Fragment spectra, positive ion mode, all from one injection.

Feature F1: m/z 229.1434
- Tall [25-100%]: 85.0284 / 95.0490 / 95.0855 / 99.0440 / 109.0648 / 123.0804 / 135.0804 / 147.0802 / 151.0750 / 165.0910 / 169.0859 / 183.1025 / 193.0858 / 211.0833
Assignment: Likely formula C12H20O4 ([M+H]+, ion C12H21O4+). Elutes at 131 s.
Peaks:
- 85.0284 C4H5O2+
- 95.0490 C6H7O+
- 95.0855 C7H11+
- 99.0440 C5H7O2+
- 109.0648 C7H9O+
- 135.0804 C9H11O+ (C3H10O3 lost)
- 147.0802 C10H11O+ (C2H10O3 lost)
- 151.0750 C9H11O2+ (C3H10O2 lost)
- 165.0910 C10H13O2+ (C2H8O2 lost)
- 169.0859 C9H13O3+ (C3H8O lost)
- 183.1025 C10H15O3+ (C2H6O lost)

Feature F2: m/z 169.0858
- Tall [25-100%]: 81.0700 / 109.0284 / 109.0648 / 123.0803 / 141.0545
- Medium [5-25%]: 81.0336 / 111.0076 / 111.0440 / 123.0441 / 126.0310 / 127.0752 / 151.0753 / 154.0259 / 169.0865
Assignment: Composition C9H13O3+; not identified further. Elutes at 104 s.
Peaks:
- 81.0336 C5H5O+ (C4H8O2 lost)
- 81.0700 C6H9+ (C3H4O3 lost)
- 109.0284 C6H5O2+ (C3H8O lost)
- 109.0648 C7H9O+ (C2H4O2 lost)
- 111.0076 C5H3O3+ (C4H10 lost)
- 111.0440 C6H7O2+ (C3H6O lost)
- 123.0441 C7H7O2+ (C2H6O lost)
- 126.0310 C6H6O3+•
- 127.0752 C7H11O2+ (C2H2O lost)
- 141.0545 C7H9O3+ (C2H4 lost)
- 151.0753 C9H11O2+ (H2O lost)
- 169.0865 C9H13O3+ precursor

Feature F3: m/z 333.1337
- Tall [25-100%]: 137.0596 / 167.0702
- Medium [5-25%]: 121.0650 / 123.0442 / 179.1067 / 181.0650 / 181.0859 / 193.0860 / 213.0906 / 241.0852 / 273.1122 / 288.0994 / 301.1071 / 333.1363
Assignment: Composition C18H21O6+; not identified further. Elutes at 106 s.
Peaks:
- 121.0650 C8H9O+
- 123.0442 C7H7O2+
- 137.0596 C8H9O2+
- 167.0702 C9H11O3+
- 179.1067 C11H15O2+
- 181.0650 C13H9O+
- 181.0859 C10H13O3+
- 193.0860 C11H13O3+
- 213.0906 C14H13O2+
- 241.0852 C15H13O3+ (C3H8O3 lost)
- 273.1122 C16H17O4+ (C2H4O2 lost)
- 301.1071 C17H17O5+ (CH4O lost)
- 333.1363 C18H21O6+ precursor

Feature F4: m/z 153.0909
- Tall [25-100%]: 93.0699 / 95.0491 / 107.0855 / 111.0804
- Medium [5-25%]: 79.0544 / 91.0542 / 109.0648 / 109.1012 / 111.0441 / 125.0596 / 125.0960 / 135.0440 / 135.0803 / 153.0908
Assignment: Composition C9H13O2+; not identified further. Elutes at 121 s.
Peaks:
- 79.0544 C6H7+ (C3H6O2 lost)
- 91.0542 C7H7+ (C2H6O2 lost)
- 93.0699 C7H9+ (C2H4O2 lost)
- 95.0491 C6H7O+ (C3H6O lost)
- 107.0855 C8H11+ (CH2O2 lost)
- 109.0648 C7H9O+ (C2H4O lost)
- 109.1012 C8H13+ (CO2 lost)
- 111.0441 C6H7O2+ (C3H6 lost)
- 111.0804 C7H11O+ (C2H2O lost)
- 125.0596 C7H9O2+ (C2H4 lost)
- 125.0960 C8H13O+ (CO lost)
- 135.0803 C9H11O+ (H2O lost)
- 153.0908 C9H13O2+ precursor

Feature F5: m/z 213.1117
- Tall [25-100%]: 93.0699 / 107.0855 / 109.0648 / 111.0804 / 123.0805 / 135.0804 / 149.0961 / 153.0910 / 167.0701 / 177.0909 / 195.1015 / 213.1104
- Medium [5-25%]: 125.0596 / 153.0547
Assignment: Composition C11H17O4+; not identified further. This ion alone may not settle the call. Elutes at 108 s.
Peaks:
- 93.0699 C7H9+
- 107.0855 C8H11+
- 109.0648 C7H9O+
- 111.0804 C7H11O+
- 125.0596 C7H9O2+ (C4H8O2 lost)
- 135.0804 C9H11O+ (C2H6O3 lost)
- 149.0961 C10H13O+ (CH2O2 + H2O lost)
- 153.0547 C8H9O3+ (C3H8O lost)
- 153.0910 C9H13O2+ (C2H4O2 lost)
- 167.0701 C9H11O3+ (C2H6O lost)
- 177.0909 C11H13O2+ (2 H2O lost)
- 195.1015 C11H15O3+ (H2O lost)
- 213.1104 C11H17O4+ precursor

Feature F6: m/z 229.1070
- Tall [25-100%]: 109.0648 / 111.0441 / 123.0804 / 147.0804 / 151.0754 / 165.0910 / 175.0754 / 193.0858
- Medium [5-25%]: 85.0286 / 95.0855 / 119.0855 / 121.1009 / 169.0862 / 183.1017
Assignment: Likely formula C11H16O5 ([M+H]+, ion C11H17O5+). Elutes at 127 s.
Peaks:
- 85.0286 C4H5O2+
- 95.0855 C7H11+
- 109.0648 C7H9O+
- 111.0441 C6H7O2+
- 119.0855 C9H11+
- 147.0804 C10H11O+ (CH6O4 lost)
- 151.0754 C9H11O2+ (C2H6O3 lost)
- 165.0910 C10H13O2+ (CH2O2 + H2O lost)
- 169.0862 C9H13O3+ (C2H4O2 lost)
- 175.0754 C11H11O2+ (3 H2O lost)
- 183.1017 C10H15O3+ (CH2O2 lost)
- 193.0858 C11H13O3+ (2 H2O lost)

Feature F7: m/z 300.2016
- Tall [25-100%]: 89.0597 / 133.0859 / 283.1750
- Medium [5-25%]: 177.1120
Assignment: [M+NH4]+ of C12H26O7: Hexaethylene glycol, OCCOCCOCCOCCOCCOCCO. Elutes at 104 s.
Peaks:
- 89.0597 C4H9O2+ from *CCOCCO
- 133.0859 C6H13O3+ from *CCOCCOCCO
- 283.1750 C12H27O7+ (NH3 lost)
Ranked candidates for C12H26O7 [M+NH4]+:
- Hexaethylene glycol, OCCOCCOCCOCCOCCOCCO, p=0.95
- other, p=0.05

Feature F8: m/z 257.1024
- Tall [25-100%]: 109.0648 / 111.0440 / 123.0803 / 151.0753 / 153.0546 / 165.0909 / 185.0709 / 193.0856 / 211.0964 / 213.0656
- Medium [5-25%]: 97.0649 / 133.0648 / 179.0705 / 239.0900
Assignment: No annotation. Elutes at 105 s.

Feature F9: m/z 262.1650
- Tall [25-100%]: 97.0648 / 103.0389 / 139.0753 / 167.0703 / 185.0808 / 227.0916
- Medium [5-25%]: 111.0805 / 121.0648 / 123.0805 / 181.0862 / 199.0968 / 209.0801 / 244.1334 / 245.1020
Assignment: Composition C12H24NO5+; not identified further. Elutes at 122 s.
Peaks:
- 97.0648 C6H9O+
- 103.0389 C4H7O3+
- 111.0805 C7H11O+
- 121.0648 C8H9O+
- 139.0753 C8H11O2+
- 167.0703 C9H11O3+ (C3H13NO2 lost)
- 181.0862 C10H13O3+ (C2H11NO2 lost)
- 185.0808 C9H13O4+ (C3H11NO lost)
- 199.0968 C10H15O4+ (C2H9NO lost)

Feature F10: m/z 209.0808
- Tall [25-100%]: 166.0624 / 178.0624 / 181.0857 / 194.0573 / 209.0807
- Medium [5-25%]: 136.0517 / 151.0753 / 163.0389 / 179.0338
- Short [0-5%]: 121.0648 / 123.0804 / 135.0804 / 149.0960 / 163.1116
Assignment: Composition C11H13O4+; not identified further. Elutes at 130 s.
Peaks:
- 121.0648 C8H9O+ (C3H4O3 lost)
- 151.0753 C9H11O2+ (C2H2O2 lost)
- 163.0389 C9H7O3+ (C2H6O lost)
- 166.0624 C9H10O3+•
- 178.0624 C10H10O3+•
- 179.0338 C9H7O4+ (C2H6 lost)
- 181.0857 C10H13O3+ (CO lost)
- 194.0573 C10H10O4+•
- 209.0807 C11H13O4+ precursor

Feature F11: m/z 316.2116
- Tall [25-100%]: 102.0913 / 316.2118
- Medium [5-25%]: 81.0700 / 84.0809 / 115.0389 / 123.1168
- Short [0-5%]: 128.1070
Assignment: Likely formula C16H29NO5 ([M+H]+, ion C16H30NO5+). Elutes at 127 s.
Peaks:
- 81.0700 C6H9+
- 84.0809 C5H10N+
- 102.0913 C5H12NO+
- 115.0389 C5H7O3+
- 123.1168 C9H15+
- 128.1070 C7H14NO+
- 316.2118 C16H30NO5+ precursor
Ranked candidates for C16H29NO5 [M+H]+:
- COC(=O)CCC(=O)OCCN1C(C)(C)CC(O)CC1(C)C, p=0.11
- CC1(C)CC(OC(=O)CCCC(=O)O)CC(C)(C)N1CCO (in silico), p=0.03
- COC(=O)CCC(=O)OC1CC(C)(C)N(CCO)C(C)(C)C1 (in silico), p=0.03
- other, p=0.83

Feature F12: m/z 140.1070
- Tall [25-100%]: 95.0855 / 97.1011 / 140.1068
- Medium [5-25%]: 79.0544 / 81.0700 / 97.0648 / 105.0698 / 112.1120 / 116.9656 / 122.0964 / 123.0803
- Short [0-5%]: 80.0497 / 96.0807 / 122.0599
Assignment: Composition C8H14NO+; not identified further. Elutes at 115 s.
Peaks:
- 79.0544 C6H7+ (C2H7NO lost)
- 80.0497 C5H6N+ (C3H8O lost)
- 81.0700 C6H9+ (C2H5NO lost)
- 95.0855 C7H11+ (CH3NO lost)
- 96.0807 C6H10N+ (C2H4O lost)
- 97.0648 C6H9O+ (C2H5N lost)
- 97.1011 C7H13+ (HNCO lost)
- 105.0698 C8H9+ (H2O + NH3 lost)
- 112.1120 C7H14N+ (CO lost)
- 122.0964 C8H12N+ (H2O lost)
- 140.1068 C8H14NO+ precursor

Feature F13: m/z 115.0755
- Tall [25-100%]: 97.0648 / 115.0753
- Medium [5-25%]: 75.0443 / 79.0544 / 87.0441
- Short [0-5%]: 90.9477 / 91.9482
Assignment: Likely formula C6H10O2 ([M+H]+, ion C6H11O2+). Elutes at 107 s.
Peaks:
- 75.0443 C3H7O2+ (C3H4 lost)
- 79.0544 C6H7+ (2 H2O lost)
- 87.0441 C4H7O2+ (C2H4 lost)
- 97.0648 C6H9O+ (H2O lost)
- 115.0753 C6H11O2+ precursor
Ranked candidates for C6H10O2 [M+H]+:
- 3-hexenoic acid, CCC=CCC(=O)O, p=0.19
- 5-Hexanolide, CC1CCCC(=O)O1, p=0.06
- Hexane-2,5-dione, CC(=O)CCC(C)=O, p=0.06
- 4-Methyl-2-pentenoic acid, CC(C)C=CC(=O)O, p=0.05
- Cyclopentanecarboxylic acid, O=C(O)C1CCCC1, p=0.04
- other, p=0.60

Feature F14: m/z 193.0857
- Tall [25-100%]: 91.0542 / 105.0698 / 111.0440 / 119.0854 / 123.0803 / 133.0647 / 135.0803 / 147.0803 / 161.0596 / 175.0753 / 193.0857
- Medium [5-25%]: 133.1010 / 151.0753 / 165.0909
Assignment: Composition C11H13O3+; not identified further. Elutes at 123 s.
Peaks:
- 91.0542 C7H7+
- 105.0698 C8H9+ (C3H4O3 lost)
- 111.0440 C6H7O2+ (C5H6O lost)
- 119.0854 C9H11+ (C2H2O3 lost)
- 133.0647 C9H9O+ (C2H4O2 lost)
- 135.0803 C9H11O+ (C2H2O2 lost)
- 147.0803 C10H11O+ (CH2O2 lost)
- 151.0753 C9H11O2+ (C2H2O lost)
- 161.0596 C10H9O2+ (CH4O lost)
- 165.0909 C10H13O2+ (CO lost)
- 175.0753 C11H11O2+ (H2O lost)
- 193.0857 C11H13O3+ precursor

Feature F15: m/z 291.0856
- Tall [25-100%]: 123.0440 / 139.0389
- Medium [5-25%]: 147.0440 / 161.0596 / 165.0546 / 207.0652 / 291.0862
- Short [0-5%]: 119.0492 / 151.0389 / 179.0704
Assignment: [M+H]+ of epicatechin (C15H14O6); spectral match. Oc1cc(O)c2c(c1)OC(c1ccc(O)c(O)c1)C(O)C2 The spectrum does not separate it from 3`,4,4`,5,7-Pentahydroxyflavan (Oc1cc(O)c2c(c1)OC(c1ccc(O)c(O)c1)CC2O). Elutes at 109 s.
Peaks:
- 119.0492 C8H7O+
- 123.0440 C7H7O2+
- 139.0389 C7H7O3+
- 147.0440 C9H7O2+
- 151.0389 C8H7O3+
- 161.0596 C10H9O2+
- 165.0546 C9H9O3+
- 179.0704 C10H11O3+
- 207.0652 C11H11O4+ (C4H4O2 lost)
- 291.0862 C15H15O6+ precursor

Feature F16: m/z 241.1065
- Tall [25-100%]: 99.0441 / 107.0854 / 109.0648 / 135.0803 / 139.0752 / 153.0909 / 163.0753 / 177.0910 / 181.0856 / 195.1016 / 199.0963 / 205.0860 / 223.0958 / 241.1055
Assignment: Unknown. Elutes at 107 s.

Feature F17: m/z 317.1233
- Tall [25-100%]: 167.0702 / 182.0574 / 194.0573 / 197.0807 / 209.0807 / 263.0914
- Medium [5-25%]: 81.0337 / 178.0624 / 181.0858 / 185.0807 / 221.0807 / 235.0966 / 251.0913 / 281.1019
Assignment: Likely formula C14H20O8 ([M+H]+, ion C14H21O8+). Elutes at 129 s.
Peaks:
- 81.0337 C5H5O+
- 167.0702 C9H11O3+
- 178.0624 C10H10O3+•
- 181.0858 C10H13O3+
- 182.0574 C9H10O4+•
- 185.0807 C9H13O4+
- 194.0573 C10H10O4+•
- 197.0807 C10H13O4+
- 209.0807 C11H13O4+
- 221.0807 C12H13O4+ (C2H8O4 lost)
- 235.0966 C13H15O4+ (CH6O4 lost)
- 251.0913 C13H15O5+ (CH6O3 lost)
- 263.0914 C14H15O5+ (3 H2O lost)
- 281.1019 C14H17O6+ (2 H2O lost)

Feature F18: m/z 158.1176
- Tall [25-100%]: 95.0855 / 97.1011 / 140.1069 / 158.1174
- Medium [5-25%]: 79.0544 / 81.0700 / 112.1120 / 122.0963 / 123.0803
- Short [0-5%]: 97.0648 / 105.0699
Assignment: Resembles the [M+H]+ spectrum of Aminocaproic acid (NCCCCCC(=O)O, m/z 132.1019); the precursor differs by +C2H2. 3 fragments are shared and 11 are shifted. Formula C8H15NO2, [M+H]+. The scaffold is a hypothesis. Elutes at 114 s.
Peaks:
- 79.0544 C6H7+ (C2H9NO2 lost)
- 81.0700 C6H9+ (C2H7NO2 lost)
- 95.0855 C7H11+ (CH5NO2 lost)
- 97.0648 C6H9O+ (C2H7NO lost)
- 97.1011 C7H13+ (CH3NO2 lost)
- 105.0699 C8H9+ (2 H2O + NH3 lost)
- 112.1120 C7H14N+ (CH2O2 lost)
- 122.0963 C8H12N+ (2 H2O lost)
- 140.1069 C8H14NO+ (H2O lost)
- 158.1174 C8H16NO2+ precursor

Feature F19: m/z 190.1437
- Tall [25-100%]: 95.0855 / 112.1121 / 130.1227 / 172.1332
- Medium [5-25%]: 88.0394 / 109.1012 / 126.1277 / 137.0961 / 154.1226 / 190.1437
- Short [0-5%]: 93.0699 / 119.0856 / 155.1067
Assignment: Likely formula C9H19NO3 ([M+H]+, ion C9H20NO3+). Elutes at 109 s.
Peaks:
- 88.0394 C3H6NO2+
- 95.0855 C7H11+ (C2H9NO3 lost)
- 109.1012 C8H13+ (CH7NO3 lost)
- 112.1121 C7H14N+ (C2H6O3 lost)
- 126.1277 C8H16N+ (CH2O2 + H2O lost)
- 130.1227 C7H16NO+ (C2H4O2 lost)
- 137.0961 C9H13O+ (2 H2O + NH3 lost)
- 154.1226 C9H16NO+ (2 H2O lost)
- 155.1067 C9H15O2+ (H2O + NH3 lost)
- 172.1332 C9H18NO2+ (H2O lost)
- 190.1437 C9H20NO3+ precursor
Ranked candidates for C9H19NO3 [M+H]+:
- CCCCCC(O)C(N)CC(=O)O (in silico), p=0.19
- CCCCC(O)CC(N)CC(=O)O (in silico), p=0.03
- other, p=0.78

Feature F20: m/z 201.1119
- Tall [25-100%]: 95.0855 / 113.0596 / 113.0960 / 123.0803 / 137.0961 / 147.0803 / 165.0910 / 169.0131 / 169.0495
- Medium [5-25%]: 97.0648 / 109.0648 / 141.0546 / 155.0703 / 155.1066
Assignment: Composition C10H17O4+; not identified further. Elutes at 102 s.
Peaks:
- 95.0855 C7H11+
- 97.0648 C6H9O+
- 109.0648 C7H9O+ (C3H8O3 lost)
- 113.0596 C6H9O2+ (C4H8O2 lost)
- 113.0960 C7H13O+ (C3H4O3 lost)
- 137.0961 C9H13O+ (CH2O2 + H2O lost)
- 141.0546 C7H9O3+ (C3H8O lost)
- 147.0803 C10H11O+ (3 H2O lost)
- 155.0703 C8H11O3+ (C2H6O lost)
- 155.1066 C9H15O2+ (CH2O2 lost)
- 165.0910 C10H13O2+ (2 H2O lost)

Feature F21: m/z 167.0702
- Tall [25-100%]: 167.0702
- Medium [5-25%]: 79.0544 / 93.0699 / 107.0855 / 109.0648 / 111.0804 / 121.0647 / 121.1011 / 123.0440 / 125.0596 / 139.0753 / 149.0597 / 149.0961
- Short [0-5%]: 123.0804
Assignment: Composition C9H11O3+; not identified further. Elutes at 105 s.
Peaks:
- 79.0544 C6H7+ (C3H4O3 lost)
- 93.0699 C7H9+ (C2H2O3 lost)
- 109.0648 C7H9O+ (C2H2O2 lost)
- 111.0804 C7H11O+ (C2O2 lost)
- 121.0647 C8H9O+ (CH2O2 lost)
- 123.0440 C7H7O2+ (C2H4O lost)
- 125.0596 C7H9O2+ (C2H2O lost)
- 139.0753 C8H11O2+ (CO lost)
- 149.0597 C9H9O2+ (H2O lost)
- 167.0702 C9H11O3+ precursor

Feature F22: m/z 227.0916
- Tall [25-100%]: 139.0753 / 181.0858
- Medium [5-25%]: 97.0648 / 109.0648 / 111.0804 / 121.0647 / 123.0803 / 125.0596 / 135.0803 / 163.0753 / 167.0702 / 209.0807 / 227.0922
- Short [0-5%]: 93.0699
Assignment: Composition C11H15O5+; not identified further. Elutes at 121 s.
Peaks:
- 93.0699 C7H9+
- 97.0648 C6H9O+
- 109.0648 C7H9O+
- 111.0804 C7H11O+
- 121.0647 C8H9O+
- 125.0596 C7H9O2+
- 135.0803 C9H11O+ (C2H4O4 lost)
- 139.0753 C8H11O2+ (C3H4O3 lost)
- 163.0753 C10H11O2+ (CH2O2 + H2O lost)
- 167.0702 C9H11O3+ (C2H4O2 lost)
- 181.0858 C10H13O3+ (CH2O2 lost)
- 209.0807 C11H13O4+ (H2O lost)
- 227.0922 C11H15O5+ precursor

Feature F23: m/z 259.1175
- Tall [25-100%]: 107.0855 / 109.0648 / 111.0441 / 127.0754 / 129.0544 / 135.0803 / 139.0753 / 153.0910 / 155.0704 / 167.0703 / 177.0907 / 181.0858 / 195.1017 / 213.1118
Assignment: Likely formula C12H18O6 ([M+H]+, ion C12H19O6+). Elutes at 111 s.
Peaks:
- 107.0855 C8H11+
- 109.0648 C7H9O+
- 111.0441 C6H7O2+
- 127.0754 C7H11O2+
- 129.0544 C6H9O3+
- 135.0803 C9H11O+
- 139.0753 C8H11O2+
- 153.0910 C9H13O2+
- 155.0704 C8H11O3+
- 167.0703 C9H11O3+ (C3H8O3 lost)
- 177.0907 C11H13O2+ (CH6O4 lost)
- 181.0858 C10H13O3+ (C2H6O3 lost)
- 195.1017 C11H15O3+ (CH2O2 + H2O lost)
- 213.1118 C11H17O4+ (CH2O2 lost)

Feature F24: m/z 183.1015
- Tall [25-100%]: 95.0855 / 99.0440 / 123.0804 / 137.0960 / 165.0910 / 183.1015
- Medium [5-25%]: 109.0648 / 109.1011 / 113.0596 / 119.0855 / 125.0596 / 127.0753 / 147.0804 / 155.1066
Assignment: Composition C10H15O3+; not identified further. Possibly formed in the source. Elutes at 101 s.
Peaks:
- 95.0855 C7H11+ (C3H4O3 lost)
- 99.0440 C5H7O2+ (C5H8O lost)
- 109.0648 C7H9O+ (C3H6O2 lost)
- 109.1011 C8H13+ (C2H2O3 lost)
- 113.0596 C6H9O2+ (C4H6O lost)
- 119.0855 C9H11+ (CH2O2 + H2O lost)
- 125.0596 C7H9O2+ (C3H6O lost)
- 127.0753 C7H11O2+ (C3H4O lost)
- 137.0960 C9H13O+ (CH2O2 lost)
- 147.0804 C10H11O+ (2 H2O lost)
- 155.1066 C9H15O2+ (CO lost)
- 165.0910 C10H13O2+ (H2O lost)
- 183.1015 C10H15O3+ precursor

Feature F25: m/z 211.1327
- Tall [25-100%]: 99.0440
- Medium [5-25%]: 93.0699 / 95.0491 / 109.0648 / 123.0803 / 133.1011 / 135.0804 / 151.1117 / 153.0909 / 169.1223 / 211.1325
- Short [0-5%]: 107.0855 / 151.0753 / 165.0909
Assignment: Composition C12H19O3+; not identified further. Elutes at 130 s.
Peaks:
- 93.0699 C7H9+
- 95.0491 C6H7O+
- 99.0440 C5H7O2+
- 107.0855 C8H11+
- 109.0648 C7H9O+
- 133.1011 C10H13+ (C2H6O3 lost)
- 135.0804 C9H11O+ (C3H8O2 lost)
- 151.0753 C9H11O2+ (C3H8O lost)
- 151.1117 C10H15O+ (C2H4O2 lost)
- 153.0909 C9H13O2+ (C3H6O lost)
- 165.0909 C10H13O2+ (C2H6O lost)
- 169.1223 C10H17O2+ (C2H2O lost)
- 211.1325 C12H19O3+ precursor

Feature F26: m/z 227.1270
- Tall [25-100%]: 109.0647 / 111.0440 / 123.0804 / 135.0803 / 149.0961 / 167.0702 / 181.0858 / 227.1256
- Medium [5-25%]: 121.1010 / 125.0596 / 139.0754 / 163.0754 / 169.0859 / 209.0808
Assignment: Likely formula C12H18O4 ([M+H]+, ion C12H19O4+). Elutes at 117 s.
Peaks:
- 109.0647 C7H9O+
- 111.0440 C6H7O2+
- 125.0596 C7H9O2+
- 135.0803 C9H11O+ (C3H8O3 lost)
- 139.0754 C8H11O2+ (C4H8O2 lost)
- 149.0961 C10H13O+ (C2H6O3 lost)
- 163.0754 C10H11O2+ (C2H8O2 lost)
- 167.0702 C9H11O3+ (C3H8O lost)
- 169.0859 C9H13O3+ (C3H6O lost)
- 181.0858 C10H13O3+ (C2H6O lost)
- 227.1256 C12H19O4+ precursor

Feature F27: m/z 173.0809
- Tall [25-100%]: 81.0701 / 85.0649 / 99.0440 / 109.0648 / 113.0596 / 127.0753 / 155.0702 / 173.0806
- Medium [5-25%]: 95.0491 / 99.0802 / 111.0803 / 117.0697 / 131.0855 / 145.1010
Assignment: Composition C8H13O4+; not identified further. Elutes at 114 s.
Peaks:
- 81.0701 C6H9+ (C2H4O4 lost)
- 85.0649 C5H9O+ (C3H4O3 lost)
- 95.0491 C6H7O+ (C2H6O3 lost)
- 99.0440 C5H7O2+ (C3H6O2 lost)
- 99.0802 C6H11O+ (C2H2O3 lost)
- 109.0648 C7H9O+ (CH2O2 + H2O lost)
- 111.0803 C7H11O+ (CH2O3 lost)
- 113.0596 C6H9O2+ (C2H4O2 lost)
- 127.0753 C7H11O2+ (CH2O2 lost)
- 155.0702 C8H11O3+ (H2O lost)
- 173.0806 C8H13O4+ precursor

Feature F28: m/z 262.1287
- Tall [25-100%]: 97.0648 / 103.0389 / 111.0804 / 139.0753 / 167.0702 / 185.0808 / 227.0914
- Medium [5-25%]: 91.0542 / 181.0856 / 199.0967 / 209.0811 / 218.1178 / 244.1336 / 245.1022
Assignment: Composition C11H20NO6+; not identified further. Elutes at 123 s.
Peaks:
- 91.0542 C7H7+
- 97.0648 C6H9O+
- 103.0389 C4H7O3+
- 111.0804 C7H11O+
- 139.0753 C8H11O2+
- 167.0702 C9H11O3+ (C2H9NO3 lost)
- 181.0856 C10H13O3+ (CH7NO3 lost)
- 185.0808 C9H13O4+ (C2H7NO2 lost)
- 199.0967 C10H15O4+ (CH5NO2 lost)
- 209.0811 C11H13O4+ (2 H2O + NH3 lost)
- 227.0914 C11H15O5+ (H2O + NH3 lost)
- 245.1022 C11H17O6+ (NH3 lost)

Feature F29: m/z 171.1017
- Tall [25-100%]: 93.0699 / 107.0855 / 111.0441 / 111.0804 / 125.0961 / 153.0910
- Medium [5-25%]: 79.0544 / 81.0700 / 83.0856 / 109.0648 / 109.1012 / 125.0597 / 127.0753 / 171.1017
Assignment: Composition C9H15O3+; not identified further. Elutes at 128 s.
Peaks:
- 79.0544 C6H7+ (C3H8O3 lost)
- 81.0700 C6H9+ (C3H6O3 lost)
- 83.0856 C6H11+ (C3H4O3 lost)
- 93.0699 C7H9+ (C2H6O3 lost)
- 107.0855 C8H11+ (CH2O2 + H2O lost)
- 109.0648 C7H9O+ (C2H6O2 lost)
- 109.1012 C8H13+ (CH2O3 lost)
- 111.0441 C6H7O2+ (C3H8O lost)
- 111.0804 C7H11O+ (C2H4O2 lost)
- 125.0597 C7H9O2+ (C2H6O lost)
- 125.0961 C8H13O+ (CH2O2 lost)
- 127.0753 C7H11O2+ (C2H4O lost)
- 153.0910 C9H13O2+ (H2O lost)
- 171.1017 C9H15O3+ precursor

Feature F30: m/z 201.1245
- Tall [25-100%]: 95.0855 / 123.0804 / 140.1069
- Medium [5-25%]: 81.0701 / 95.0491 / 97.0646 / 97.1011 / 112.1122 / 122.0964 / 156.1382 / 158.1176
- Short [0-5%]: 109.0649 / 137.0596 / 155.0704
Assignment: Composition C9H17N2O3+; not identified further. Elutes at 114 s.
Peaks:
- 81.0701 C6H9+
- 95.0491 C6H7O+
- 95.0855 C7H11+
- 97.0646 C6H9O+
- 97.1011 C7H13+
- 109.0649 C7H9O+ (C2H8N2O2 lost)
- 112.1122 C7H14N+ (C2H3NO3 lost)
- 122.0964 C8H12N+ (CH5NO3 lost)
- 137.0596 C8H9O2+ (CH8N2O lost)
- 140.1069 C8H14NO+ (CH3NO2 lost)
- 158.1176 C8H16NO2+ (HNCO lost)

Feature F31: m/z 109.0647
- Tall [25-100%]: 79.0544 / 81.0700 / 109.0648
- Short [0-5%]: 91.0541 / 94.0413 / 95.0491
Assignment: Composition C7H9O+; not identified further. Elutes at 103 s.
Peaks:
- 79.0544 C6H7+ (CH2O lost)
- 81.0700 C6H9+ (CO lost)
- 109.0648 C7H9O+ precursor

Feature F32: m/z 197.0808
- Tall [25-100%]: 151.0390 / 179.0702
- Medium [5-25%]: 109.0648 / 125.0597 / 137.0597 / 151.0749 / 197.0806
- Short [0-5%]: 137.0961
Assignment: Composition C10H13O4+; not identified further. Class: Organooxygen compounds. Elutes at 125 s.
Peaks:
- 109.0648 C7H9O+ (C3H4O3 lost)
- 125.0597 C7H9O2+ (C3H4O2 lost)
- 137.0597 C8H9O2+ (C2H4O2 lost)
- 151.0390 C8H7O3+ (C2H6O lost)
- 151.0749 C9H11O2+ (CH2O2 lost)
- 179.0702 C10H11O3+ (H2O lost)
- 197.0806 C10H13O4+ precursor

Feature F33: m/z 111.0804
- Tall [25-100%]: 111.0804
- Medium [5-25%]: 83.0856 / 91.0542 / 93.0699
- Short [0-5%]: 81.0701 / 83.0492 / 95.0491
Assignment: Composition C7H11O+; not identified further. Elutes at 129 s.
Peaks:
- 81.0701 C6H9+ (CH2O lost)
- 83.0492 C5H7O+ (C2H4 lost)
- 83.0856 C6H11+ (CO lost)
- 93.0699 C7H9+ (H2O lost)
- 95.0491 C6H7O+ (CH4 lost)
- 111.0804 C7H11O+ precursor

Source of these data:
Source given for the study: Homo sapiens
Acquired on: Q Exactive
Setting: house
Extract: ethanol
Material: surface swab
Project: Homechem LCMS data
Accession: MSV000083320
